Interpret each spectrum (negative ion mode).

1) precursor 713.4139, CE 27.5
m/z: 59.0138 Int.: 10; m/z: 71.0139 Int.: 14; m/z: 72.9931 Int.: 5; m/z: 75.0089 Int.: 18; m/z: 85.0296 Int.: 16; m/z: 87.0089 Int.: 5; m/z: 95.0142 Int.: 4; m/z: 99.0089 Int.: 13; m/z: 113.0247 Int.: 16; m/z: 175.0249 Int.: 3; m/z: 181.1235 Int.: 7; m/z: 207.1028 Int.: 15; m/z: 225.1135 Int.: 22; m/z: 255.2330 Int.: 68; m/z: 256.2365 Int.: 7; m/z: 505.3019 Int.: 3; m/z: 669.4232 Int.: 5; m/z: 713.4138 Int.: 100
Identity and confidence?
C37H61O13-; most likely C37H62O13 as [M-H]-. No structure assigned.
Annotated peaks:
- 713.4138 precursor
- 669.4232 C36H61O11- loss of CO2
- 505.3019 C25H45O10-
- 255.2330 C16H31O2-
- 225.1135 C12H17O4-
- 207.1028 C12H15O3-
- 181.1235 C11H17O2-
- 175.0249 C6H7O6-
- 113.0247 C5H5O3-
- 99.0089 C4H3O3-
- 95.0142 C5H3O2-
- 87.0089 C3H3O3-
- 85.0296 C4H5O2-
- 75.0089 C2H3O3-
- 72.9931 C2HO3-
- 71.0139 C3H3O2-
- 59.0138 C2H3O2-

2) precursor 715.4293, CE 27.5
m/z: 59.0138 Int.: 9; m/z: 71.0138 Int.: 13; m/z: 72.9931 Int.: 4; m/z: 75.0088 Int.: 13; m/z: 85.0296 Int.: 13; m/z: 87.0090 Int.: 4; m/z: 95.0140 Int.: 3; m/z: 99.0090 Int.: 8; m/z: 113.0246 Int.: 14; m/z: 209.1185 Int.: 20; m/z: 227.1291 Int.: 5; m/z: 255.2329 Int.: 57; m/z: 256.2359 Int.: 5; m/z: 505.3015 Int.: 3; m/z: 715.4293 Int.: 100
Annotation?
C37H63O13-; most likely C37H64O13 as [M-H]-. No structure assigned.
Annotated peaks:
- 715.4293 precursor
- 505.3015 C25H45O10-
- 255.2329 C16H31O2-
- 227.1291 C12H19O4-
- 209.1185 C12H17O3-
- 113.0246 C5H5O3-
- 99.0090 C4H3O3-
- 95.0140 C5H3O2-
- 87.0090 C3H3O3-
- 85.0296 C4H5O2-
- 75.0088 C2H3O3-
- 72.9931 C2HO3-
- 71.0138 C3H3O2-
- 59.0138 C2H3O2-

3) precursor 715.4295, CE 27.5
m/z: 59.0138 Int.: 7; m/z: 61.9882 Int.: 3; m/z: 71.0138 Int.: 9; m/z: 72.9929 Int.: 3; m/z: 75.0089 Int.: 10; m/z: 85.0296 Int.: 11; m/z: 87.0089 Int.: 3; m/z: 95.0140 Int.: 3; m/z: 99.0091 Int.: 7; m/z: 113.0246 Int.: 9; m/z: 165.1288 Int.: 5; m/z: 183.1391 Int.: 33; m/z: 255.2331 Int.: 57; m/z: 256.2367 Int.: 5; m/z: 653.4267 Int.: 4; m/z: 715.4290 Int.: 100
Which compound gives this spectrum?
C37H63O13-; most likely C37H64O13 as [M-H]-. No structure assigned.
Annotated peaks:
- 715.4290 precursor
- 653.4267 C36H61O10- loss of CH2O3
- 255.2331 C16H31O2-
- 183.1391 C11H19O2-
- 165.1288 C11H17O-
- 113.0246 C5H5O3-
- 99.0091 C4H3O3-
- 95.0140 C5H3O2-
- 87.0089 C3H3O3-
- 85.0296 C4H5O2-
- 75.0089 C2H3O3-
- 72.9929 C2HO3-
- 71.0138 C3H3O2-
- 59.0138 C2H3O2-

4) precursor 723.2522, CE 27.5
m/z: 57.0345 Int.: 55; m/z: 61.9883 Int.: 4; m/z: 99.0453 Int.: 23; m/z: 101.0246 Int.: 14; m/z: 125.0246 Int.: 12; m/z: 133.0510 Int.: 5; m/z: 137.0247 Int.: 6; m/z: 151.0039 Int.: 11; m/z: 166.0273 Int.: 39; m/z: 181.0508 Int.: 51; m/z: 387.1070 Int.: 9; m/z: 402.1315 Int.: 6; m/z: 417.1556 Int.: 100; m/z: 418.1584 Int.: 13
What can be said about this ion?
C34H43O17-; most likely C34H44O17 as [M-H]-. No structure assigned. Class: Lignan glycosides.
Annotated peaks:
- 417.1556 C22H25O8-
- 181.0508 C9H9O4-
- 166.0273 C8H6O4-•
- 137.0247 C7H5O3-
- 133.0510 C5H9O4-
- 125.0246 C6H5O3-
- 101.0246 C4H5O3-
- 99.0453 C5H7O2-
- 57.0345 C3H5O-
Ranked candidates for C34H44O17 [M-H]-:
- COc1cc(C2OCC3C(c4cc(OC)c(OC5OC(COC(=O)CC(C)(O)CC(=O)O)C(O)C(O)C5O)c(OC)c4)OCC23)cc(OC)c1O: 0.20
- not listed: 0.80

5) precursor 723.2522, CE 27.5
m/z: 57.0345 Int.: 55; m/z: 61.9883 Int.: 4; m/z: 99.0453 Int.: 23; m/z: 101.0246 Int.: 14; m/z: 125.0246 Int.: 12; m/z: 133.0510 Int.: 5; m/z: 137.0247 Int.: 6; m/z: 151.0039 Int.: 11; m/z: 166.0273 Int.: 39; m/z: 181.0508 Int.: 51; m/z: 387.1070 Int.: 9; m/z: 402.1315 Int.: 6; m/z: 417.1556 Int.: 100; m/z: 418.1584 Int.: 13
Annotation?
C34H43O17-; most likely C34H44O17 as [M-H]-. No structure assigned. Class: Lignan glycosides.
Annotated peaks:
- 417.1556 C22H25O8-
- 181.0508 C9H9O4-
- 166.0273 C8H6O4-•
- 137.0247 C7H5O3-
- 133.0510 C5H9O4-
- 125.0246 C6H5O3-
- 101.0246 C4H5O3-
- 99.0453 C5H7O2-
- 57.0345 C3H5O-
Ranked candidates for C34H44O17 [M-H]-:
- COc1cc(C2OCC3C(c4cc(OC)c(OC5OC(COC(=O)CC(C)(O)CC(=O)O)C(O)C(O)C5O)c(OC)c4)OCC23)cc(OC)c1O: 0.20
- not listed: 0.80

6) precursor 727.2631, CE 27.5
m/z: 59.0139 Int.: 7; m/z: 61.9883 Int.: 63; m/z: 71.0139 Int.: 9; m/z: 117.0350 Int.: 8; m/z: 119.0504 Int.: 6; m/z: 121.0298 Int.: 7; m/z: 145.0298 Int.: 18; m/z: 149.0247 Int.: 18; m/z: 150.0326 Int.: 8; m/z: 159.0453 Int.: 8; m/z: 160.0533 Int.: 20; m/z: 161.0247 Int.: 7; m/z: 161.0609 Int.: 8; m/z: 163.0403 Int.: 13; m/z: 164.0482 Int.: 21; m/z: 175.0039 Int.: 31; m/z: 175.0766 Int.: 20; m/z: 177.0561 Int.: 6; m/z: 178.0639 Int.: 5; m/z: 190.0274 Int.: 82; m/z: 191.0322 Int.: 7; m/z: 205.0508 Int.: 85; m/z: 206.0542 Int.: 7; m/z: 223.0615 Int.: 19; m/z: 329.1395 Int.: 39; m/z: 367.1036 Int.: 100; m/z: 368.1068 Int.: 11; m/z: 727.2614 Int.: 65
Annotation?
Ion formula C37H43O15-; adduct and structure open. Class: Lignan glycosides.
Annotated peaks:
- 727.2614 precursor
- 367.1036 C17H19O9-
- 329.1395 C19H21O5-
- 223.0615 C11H11O5-
- 205.0508 C11H9O4-
- 190.0274 C10H6O4-•
- 177.0561 C10H9O3-
- 175.0766 C11H11O2-
- 164.0482 C9H8O3-•
- 163.0403 C9H7O3-
- 161.0609 C10H9O2-
- 161.0247 C9H5O3-
- 160.0533 C10H8O2-•
- 159.0453 C10H7O2-
- 149.0247 C8H5O3-
- 145.0298 C9H5O2-
- 121.0298 C7H5O2-
- 119.0504 C8H7O-
- 117.0350 C8H5O-
- 71.0139 C3H3O2-
- 59.0139 C2H3O2-

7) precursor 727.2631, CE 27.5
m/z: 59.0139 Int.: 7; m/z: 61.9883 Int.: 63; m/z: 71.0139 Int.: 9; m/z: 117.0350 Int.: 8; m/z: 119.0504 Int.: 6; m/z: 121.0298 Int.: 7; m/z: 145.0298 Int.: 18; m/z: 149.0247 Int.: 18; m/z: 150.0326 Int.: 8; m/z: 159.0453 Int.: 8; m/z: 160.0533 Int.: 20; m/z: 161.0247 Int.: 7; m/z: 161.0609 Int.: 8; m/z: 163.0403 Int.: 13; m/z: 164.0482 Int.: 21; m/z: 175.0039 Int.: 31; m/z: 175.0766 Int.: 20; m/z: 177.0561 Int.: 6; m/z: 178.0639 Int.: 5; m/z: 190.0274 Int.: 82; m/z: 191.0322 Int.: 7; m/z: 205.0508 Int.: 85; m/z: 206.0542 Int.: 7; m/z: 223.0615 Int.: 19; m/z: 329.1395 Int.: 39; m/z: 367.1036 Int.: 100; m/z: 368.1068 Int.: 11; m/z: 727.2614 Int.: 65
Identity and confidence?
Ion formula C37H43O15-; adduct and structure open. Class: Lignan glycosides.
Annotated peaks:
- 727.2614 precursor
- 367.1036 C17H19O9-
- 329.1395 C19H21O5-
- 223.0615 C11H11O5-
- 205.0508 C11H9O4-
- 190.0274 C10H6O4-•
- 177.0561 C10H9O3-
- 175.0766 C11H11O2-
- 164.0482 C9H8O3-•
- 163.0403 C9H7O3-
- 161.0609 C10H9O2-
- 161.0247 C9H5O3-
- 160.0533 C10H8O2-•
- 159.0453 C10H7O2-
- 149.0247 C8H5O3-
- 145.0298 C9H5O2-
- 121.0298 C7H5O2-
- 119.0504 C8H7O-
- 117.0350 C8H5O-
- 71.0139 C3H3O2-
- 59.0139 C2H3O2-

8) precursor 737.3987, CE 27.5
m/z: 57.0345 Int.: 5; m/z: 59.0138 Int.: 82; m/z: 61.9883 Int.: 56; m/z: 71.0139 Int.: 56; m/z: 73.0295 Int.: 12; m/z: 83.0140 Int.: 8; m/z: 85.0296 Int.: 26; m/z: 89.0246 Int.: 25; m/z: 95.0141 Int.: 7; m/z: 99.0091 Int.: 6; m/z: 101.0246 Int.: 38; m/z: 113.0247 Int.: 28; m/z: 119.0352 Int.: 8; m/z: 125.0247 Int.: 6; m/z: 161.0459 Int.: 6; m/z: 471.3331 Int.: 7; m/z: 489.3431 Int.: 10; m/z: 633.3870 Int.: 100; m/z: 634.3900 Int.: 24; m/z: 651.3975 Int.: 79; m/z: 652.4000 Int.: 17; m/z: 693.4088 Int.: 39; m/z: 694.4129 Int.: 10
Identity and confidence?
Ion formula C35H61O16-; adduct and structure open.
Annotated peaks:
- 693.4088 C34H61O14- loss of CO2
- 651.3975 C32H59O13- loss of C3H2O3
- 633.3870 C32H57O12-
- 489.3431 C26H49O8-
- 471.3331 C26H47O7-
- 161.0459 C6H9O5-
- 125.0247 C6H5O3-
- 119.0352 C4H7O4-
- 113.0247 C5H5O3-
- 101.0246 C4H5O3-
- 99.0091 C4H3O3-
- 95.0141 C5H3O2-
- 89.0246 C3H5O3-
- 85.0296 C4H5O2-
- 83.0140 C4H3O2-
- 73.0295 C3H5O2-
- 71.0139 C3H3O2-
- 59.0138 C2H3O2-
- 57.0345 C3H5O-

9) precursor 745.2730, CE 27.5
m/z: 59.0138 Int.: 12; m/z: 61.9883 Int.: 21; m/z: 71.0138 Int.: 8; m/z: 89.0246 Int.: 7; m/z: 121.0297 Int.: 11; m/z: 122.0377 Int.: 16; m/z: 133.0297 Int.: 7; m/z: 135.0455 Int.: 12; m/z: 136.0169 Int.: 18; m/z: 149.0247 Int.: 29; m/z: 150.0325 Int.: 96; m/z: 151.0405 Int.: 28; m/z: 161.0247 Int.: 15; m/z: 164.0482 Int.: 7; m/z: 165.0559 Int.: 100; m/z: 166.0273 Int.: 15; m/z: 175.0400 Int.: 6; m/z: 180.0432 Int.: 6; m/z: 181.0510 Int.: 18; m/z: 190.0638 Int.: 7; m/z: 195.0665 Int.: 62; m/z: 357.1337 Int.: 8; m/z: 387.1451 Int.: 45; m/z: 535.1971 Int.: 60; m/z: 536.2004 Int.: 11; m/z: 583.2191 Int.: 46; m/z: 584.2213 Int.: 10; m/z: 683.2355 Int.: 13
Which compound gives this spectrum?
Ion formula C37H45O16-; adduct and structure open. Class: Lignan glycosides.
Annotated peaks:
- 683.2355 C35H39O14- loss of C2H6O2
- 583.2191 C31H35O11-
- 535.1971 C30H31O9-
- 387.1451 C21H23O7-
- 357.1337 C20H21O6-
- 195.0665 C10H11O4-
- 181.0510 C9H9O4-
- 175.0400 C10H7O3-
- 166.0273 C8H6O4-•
- 165.0559 C9H9O3-
- 161.0247 C9H5O3-
- 151.0405 C8H7O3-
- 150.0325 C8H6O3-•
- 149.0247 C8H5O3-
- 136.0169 C7H4O3-•
- 135.0455 C8H7O2-
- 133.0297 C8H5O2-
- 122.0377 C7H6O2-•
- 121.0297 C7H5O2-
- 89.0246 C3H5O3-
- 71.0138 C3H3O2-
- 59.0138 C2H3O2-

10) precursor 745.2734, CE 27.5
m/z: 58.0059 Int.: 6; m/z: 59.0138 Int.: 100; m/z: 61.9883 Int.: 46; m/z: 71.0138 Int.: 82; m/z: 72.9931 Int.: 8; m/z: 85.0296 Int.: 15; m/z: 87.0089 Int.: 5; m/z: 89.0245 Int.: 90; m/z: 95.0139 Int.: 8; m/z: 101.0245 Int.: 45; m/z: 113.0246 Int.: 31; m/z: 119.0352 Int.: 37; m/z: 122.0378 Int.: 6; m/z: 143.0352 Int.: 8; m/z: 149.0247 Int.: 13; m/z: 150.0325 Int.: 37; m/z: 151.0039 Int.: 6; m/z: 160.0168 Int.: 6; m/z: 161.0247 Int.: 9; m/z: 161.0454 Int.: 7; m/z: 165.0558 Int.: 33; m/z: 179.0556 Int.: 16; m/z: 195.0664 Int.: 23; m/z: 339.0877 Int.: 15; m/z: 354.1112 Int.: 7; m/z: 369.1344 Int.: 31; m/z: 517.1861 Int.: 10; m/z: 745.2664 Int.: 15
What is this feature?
Ion formula C37H45O16-; adduct and structure open.
Annotated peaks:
- 745.2664 precursor
- 517.1861 C30H29O8-
- 369.1344 C21H21O6-
- 339.0877 C19H15O6-
- 195.0664 C10H11O4-
- 179.0556 C6H11O6-
- 165.0558 C9H9O3-
- 161.0454 C6H9O5-
- 161.0247 C9H5O3-
- 150.0325 C8H6O3-•
- 149.0247 C8H5O3-
- 143.0352 C6H7O4-
- 119.0352 C4H7O4-
- 113.0246 C5H5O3-
- 101.0245 C4H5O3-
- 95.0139 C5H3O2-
- 89.0245 C3H5O3-
- 87.0089 C3H3O3-
- 85.0296 C4H5O2-
- 72.9931 C2HO3-
- 71.0138 C3H3O2-
- 59.0138 C2H3O2-

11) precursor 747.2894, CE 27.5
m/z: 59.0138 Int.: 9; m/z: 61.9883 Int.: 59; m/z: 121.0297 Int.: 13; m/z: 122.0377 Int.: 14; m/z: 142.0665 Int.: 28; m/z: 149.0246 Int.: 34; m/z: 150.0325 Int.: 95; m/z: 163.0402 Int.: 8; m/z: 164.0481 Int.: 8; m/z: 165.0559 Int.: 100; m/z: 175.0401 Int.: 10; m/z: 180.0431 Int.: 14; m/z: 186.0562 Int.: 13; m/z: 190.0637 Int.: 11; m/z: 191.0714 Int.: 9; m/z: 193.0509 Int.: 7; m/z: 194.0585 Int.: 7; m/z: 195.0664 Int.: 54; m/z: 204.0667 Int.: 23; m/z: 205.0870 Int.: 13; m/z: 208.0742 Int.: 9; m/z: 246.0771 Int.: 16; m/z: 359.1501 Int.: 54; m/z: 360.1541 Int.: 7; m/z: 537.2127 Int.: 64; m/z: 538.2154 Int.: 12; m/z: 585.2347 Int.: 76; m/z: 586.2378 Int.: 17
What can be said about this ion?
Ion formula C37H47O16-; adduct and structure open.
Annotated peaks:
- 585.2347 C31H37O11-
- 537.2127 C30H33O9-
- 359.1501 C20H23O6-
- 205.0870 C12H13O3-
- 195.0664 C10H11O4-
- 193.0509 C10H9O4-
- 191.0714 C11H11O3-
- 190.0637 C11H10O3-•
- 180.0431 C9H8O4-•
- 175.0401 C10H7O3-
- 165.0559 C9H9O3-
- 163.0402 C9H7O3-
- 150.0325 C8H6O3-•
- 149.0246 C8H5O3-
- 122.0377 C7H6O2-•
- 121.0297 C7H5O2-
- 59.0138 C2H3O2-

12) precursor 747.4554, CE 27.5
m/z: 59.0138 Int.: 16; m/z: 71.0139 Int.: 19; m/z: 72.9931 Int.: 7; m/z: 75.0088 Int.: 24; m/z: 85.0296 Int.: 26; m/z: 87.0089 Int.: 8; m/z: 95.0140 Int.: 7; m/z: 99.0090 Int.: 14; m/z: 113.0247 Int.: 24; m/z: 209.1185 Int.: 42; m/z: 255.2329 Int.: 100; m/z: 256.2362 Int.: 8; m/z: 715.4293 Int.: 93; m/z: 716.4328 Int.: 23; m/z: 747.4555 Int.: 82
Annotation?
C38H67O14-; most likely C38H68O14 as [M-H]-. No structure assigned.
Annotated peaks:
- 747.4555 precursor
- 715.4293 C37H63O13- loss of CH4O
- 255.2329 C16H31O2-
- 209.1185 C12H17O3-
- 113.0247 C5H5O3-
- 99.0090 C4H3O3-
- 95.0140 C5H3O2-
- 87.0089 C3H3O3-
- 85.0296 C4H5O2-
- 75.0088 C2H3O3-
- 72.9931 C2HO3-
- 71.0139 C3H3O2-
- 59.0138 C2H3O2-

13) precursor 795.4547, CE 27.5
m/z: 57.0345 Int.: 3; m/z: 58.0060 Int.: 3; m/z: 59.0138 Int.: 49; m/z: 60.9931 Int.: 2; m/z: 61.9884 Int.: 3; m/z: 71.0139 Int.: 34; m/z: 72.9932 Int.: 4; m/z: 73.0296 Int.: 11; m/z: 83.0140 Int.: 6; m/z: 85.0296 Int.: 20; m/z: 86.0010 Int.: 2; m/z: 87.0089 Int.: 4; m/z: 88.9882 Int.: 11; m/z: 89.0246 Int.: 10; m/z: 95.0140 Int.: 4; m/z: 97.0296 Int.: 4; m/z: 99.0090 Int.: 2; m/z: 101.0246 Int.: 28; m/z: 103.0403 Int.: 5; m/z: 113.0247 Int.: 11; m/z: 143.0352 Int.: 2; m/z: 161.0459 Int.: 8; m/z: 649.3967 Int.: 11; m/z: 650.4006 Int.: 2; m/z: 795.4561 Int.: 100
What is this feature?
C42H67O14-; most likely C42H68O14 as [M-H]-. No structure assigned. Class: Prenol lipids.
Annotated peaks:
- 795.4561 precursor
- 649.3967 C36H57O10-
- 161.0459 C6H9O5-
- 143.0352 C6H7O4-
- 113.0247 C5H5O3-
- 103.0403 C4H7O3-
- 101.0246 C4H5O3-
- 99.0090 C4H3O3-
- 97.0296 C5H5O2-
- 95.0140 C5H3O2-
- 89.0246 C3H5O3-
- 88.9882 C2HO4-
- 87.0089 C3H3O3-
- 85.0296 C4H5O2-
- 83.0140 C4H3O2-
- 73.0296 C3H5O2-
- 72.9932 C2HO3-
- 71.0139 C3H3O2-
- 60.9931 CHO3-
- 59.0138 C2H3O2-
- 57.0345 C3H5O-

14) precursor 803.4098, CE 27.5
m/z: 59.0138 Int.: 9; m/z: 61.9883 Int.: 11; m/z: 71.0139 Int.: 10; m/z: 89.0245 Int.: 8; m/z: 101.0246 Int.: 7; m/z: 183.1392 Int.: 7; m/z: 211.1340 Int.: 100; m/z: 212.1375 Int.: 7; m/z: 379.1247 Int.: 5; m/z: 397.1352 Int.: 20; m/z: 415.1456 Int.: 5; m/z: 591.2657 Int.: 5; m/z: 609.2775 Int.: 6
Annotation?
Ion formula C39H63O17-; adduct and structure open.
Annotated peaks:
- 609.2775 C27H45O15-
- 591.2657 C27H43O14-
- 415.1456 C15H27O13-
- 397.1352 C15H25O12-
- 379.1247 C15H23O11-
- 211.1340 C12H19O3-
- 183.1392 C11H19O2-
- 101.0246 C4H5O3-
- 89.0245 C3H5O3-
- 71.0139 C3H3O2-
- 59.0138 C2H3O2-

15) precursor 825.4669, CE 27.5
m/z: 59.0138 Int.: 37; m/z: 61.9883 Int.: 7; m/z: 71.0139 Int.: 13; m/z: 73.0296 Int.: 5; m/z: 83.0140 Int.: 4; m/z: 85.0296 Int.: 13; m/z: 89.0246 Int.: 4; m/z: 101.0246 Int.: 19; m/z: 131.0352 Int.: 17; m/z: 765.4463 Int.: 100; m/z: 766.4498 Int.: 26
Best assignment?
Ion formula C43H69O15-; adduct and structure open. Class: Prenol lipids.
Annotated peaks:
- 765.4463 C41H65O13- loss of C2H4O2
- 131.0352 C5H7O4-
- 101.0246 C4H5O3-
- 89.0246 C3H5O3-
- 85.0296 C4H5O2-
- 83.0140 C4H3O2-
- 73.0296 C3H5O2-
- 71.0139 C3H3O2-
- 59.0138 C2H3O2-

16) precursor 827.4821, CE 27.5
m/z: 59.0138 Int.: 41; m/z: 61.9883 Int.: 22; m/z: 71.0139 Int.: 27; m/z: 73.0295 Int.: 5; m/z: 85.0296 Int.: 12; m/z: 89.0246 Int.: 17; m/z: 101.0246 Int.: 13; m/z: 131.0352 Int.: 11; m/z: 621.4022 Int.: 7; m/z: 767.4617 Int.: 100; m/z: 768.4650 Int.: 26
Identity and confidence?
The ion is best explained as C43H71O15-.
Annotated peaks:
- 767.4617 C41H67O13- loss of C2H4O2
- 621.4022 C35H57O9-
- 131.0352 C5H7O4-
- 101.0246 C4H5O3-
- 89.0246 C3H5O3-
- 85.0296 C4H5O2-
- 73.0295 C3H5O2-
- 71.0139 C3H3O2-
- 59.0138 C2H3O2-

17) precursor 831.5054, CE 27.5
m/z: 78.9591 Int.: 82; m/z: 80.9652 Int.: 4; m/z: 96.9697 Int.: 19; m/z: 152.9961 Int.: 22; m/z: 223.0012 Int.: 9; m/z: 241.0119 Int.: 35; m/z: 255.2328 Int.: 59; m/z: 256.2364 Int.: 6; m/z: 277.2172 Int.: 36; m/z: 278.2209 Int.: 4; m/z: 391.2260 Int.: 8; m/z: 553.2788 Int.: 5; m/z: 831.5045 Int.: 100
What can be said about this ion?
C43H76O13P-; most likely C43H77O13P as [M-H]-. No structure assigned. Class: Glycerophospholipids.
Annotated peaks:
- 831.5045 precursor
- 553.2788 C25H46O11P-
- 391.2260 C19H36O6P-
- 277.2172 C18H29O2-
- 255.2328 C16H31O2-
- 241.0119 C6H10O8P-
- 223.0012 C6H8O7P-
- 152.9961 C3H6O5P-
- 96.9697 H2O4P-
- 78.9591 O3P-

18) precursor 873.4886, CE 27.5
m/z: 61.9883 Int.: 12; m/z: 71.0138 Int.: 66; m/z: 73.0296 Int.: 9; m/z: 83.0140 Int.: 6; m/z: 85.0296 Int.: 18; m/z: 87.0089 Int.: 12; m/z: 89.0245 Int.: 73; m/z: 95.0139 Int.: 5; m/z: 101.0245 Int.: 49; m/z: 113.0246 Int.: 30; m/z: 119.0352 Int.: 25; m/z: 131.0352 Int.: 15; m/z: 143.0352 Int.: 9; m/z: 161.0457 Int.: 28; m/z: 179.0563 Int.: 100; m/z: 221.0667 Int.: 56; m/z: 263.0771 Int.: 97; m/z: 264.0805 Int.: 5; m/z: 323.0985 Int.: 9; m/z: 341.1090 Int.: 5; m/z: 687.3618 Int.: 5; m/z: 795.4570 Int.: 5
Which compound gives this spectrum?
Ion formula C44H73O17-; adduct and structure open.
Annotated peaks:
- 795.4570 C42H67O14- loss of C2H6O3
- 687.3618 C34H55O14-
- 341.1090 C12H21O11-
- 323.0985 C12H19O10-
- 263.0771 C10H15O8-
- 221.0667 C8H13O7-
- 179.0563 C6H11O6-
- 161.0457 C6H9O5-
- 143.0352 C6H7O4-
- 131.0352 C5H7O4-
- 119.0352 C4H7O4-
- 113.0246 C5H5O3-
- 101.0245 C4H5O3-
- 95.0139 C5H3O2-
- 89.0245 C3H5O3-
- 87.0089 C3H3O3-
- 85.0296 C4H5O2-
- 83.0140 C4H3O2-
- 73.0296 C3H5O2-
- 71.0138 C3H3O2-

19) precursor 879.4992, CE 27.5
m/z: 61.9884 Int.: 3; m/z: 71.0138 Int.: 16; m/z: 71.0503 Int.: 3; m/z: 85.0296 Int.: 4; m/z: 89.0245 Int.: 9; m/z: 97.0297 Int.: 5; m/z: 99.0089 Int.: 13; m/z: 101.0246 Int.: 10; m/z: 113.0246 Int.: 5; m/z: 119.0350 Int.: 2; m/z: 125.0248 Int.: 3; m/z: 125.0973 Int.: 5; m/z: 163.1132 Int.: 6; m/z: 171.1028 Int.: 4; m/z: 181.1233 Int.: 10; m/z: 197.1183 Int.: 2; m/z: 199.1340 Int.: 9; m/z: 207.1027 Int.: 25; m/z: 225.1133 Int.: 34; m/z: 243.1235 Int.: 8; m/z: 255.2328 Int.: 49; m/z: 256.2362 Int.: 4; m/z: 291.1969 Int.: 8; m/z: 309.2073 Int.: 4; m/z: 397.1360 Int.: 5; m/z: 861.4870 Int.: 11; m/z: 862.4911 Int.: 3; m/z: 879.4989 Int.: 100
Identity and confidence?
C43H75O18-; most likely C43H76O18 as [M-H]-. No structure assigned.
Annotated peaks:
- 879.4989 precursor
- 861.4870 C43H73O17- loss of H2O
- 397.1360 C15H25O12-
- 309.2073 C18H29O4-
- 291.1969 C18H27O3-
- 255.2328 C16H31O2-
- 243.1235 C12H19O5-
- 225.1133 C12H17O4-
- 207.1027 C12H15O3-
- 199.1340 C11H19O3-
- 197.1183 C11H17O3-
- 181.1233 C11H17O2-
- 171.1028 C9H15O3-
- 163.1132 C11H15O-
- 125.0973 C8H13O-
- 125.0248 C6H5O3-
- 119.0350 C4H7O4-
- 113.0246 C5H5O3-
- 101.0246 C4H5O3-
- 99.0089 C4H3O3-
- 97.0297 C5H5O2-
- 89.0245 C3H5O3-
- 85.0296 C4H5O2-
- 71.0503 C4H7O-
- 71.0138 C3H3O2-

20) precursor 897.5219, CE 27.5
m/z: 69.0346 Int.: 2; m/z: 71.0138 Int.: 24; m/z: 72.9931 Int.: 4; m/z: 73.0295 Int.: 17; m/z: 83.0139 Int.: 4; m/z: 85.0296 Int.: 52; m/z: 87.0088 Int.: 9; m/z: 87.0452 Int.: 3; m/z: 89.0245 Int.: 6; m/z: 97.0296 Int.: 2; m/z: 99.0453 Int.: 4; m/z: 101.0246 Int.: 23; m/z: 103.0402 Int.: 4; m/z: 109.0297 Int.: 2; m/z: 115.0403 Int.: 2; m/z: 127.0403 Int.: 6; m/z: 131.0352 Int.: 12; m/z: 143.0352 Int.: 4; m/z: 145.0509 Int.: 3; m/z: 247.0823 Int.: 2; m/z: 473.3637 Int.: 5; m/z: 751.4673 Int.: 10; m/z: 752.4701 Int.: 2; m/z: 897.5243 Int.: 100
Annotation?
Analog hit: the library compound | CC1OC(OC2C(O)C(C(=O)O)OC(OC3CCC4(C)C(CCC5(C)C4C=CC4=C6CC(C)(C)CC(O)C6(C)CCC45C)C3(C)C)C2OC2OCC(O)C(O)C2O)C(O)C(O)C1O | [M-H]- | delta +4.0313 | +H4. Ion C47H77O16-, neutral C47H78O16. Treat the relationship as a lead only.
Annotated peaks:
- 897.5243 precursor
- 145.0509 C6H9O4-
- 143.0352 C6H7O4-
- 131.0352 C5H7O4-
- 115.0403 C5H7O3-
- 103.0402 C4H7O3-
- 101.0246 C4H5O3-
- 99.0453 C5H7O2-
- 89.0245 C3H5O3-
- 87.0452 C4H7O2-
- 87.0088 C3H3O3-
- 85.0296 C4H5O2-
- 83.0139 C4H3O2-
- 73.0295 C3H5O2-
- 72.9931 C2HO3-
- 71.0138 C3H3O2-
- 69.0346 C4H5O-

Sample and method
Source given for the study: Ziziphus jujuba
Acquired on: Q Exactive
Study: Reference metabolome of Ziziphus jujuba, several tissues, redundant spectra removed
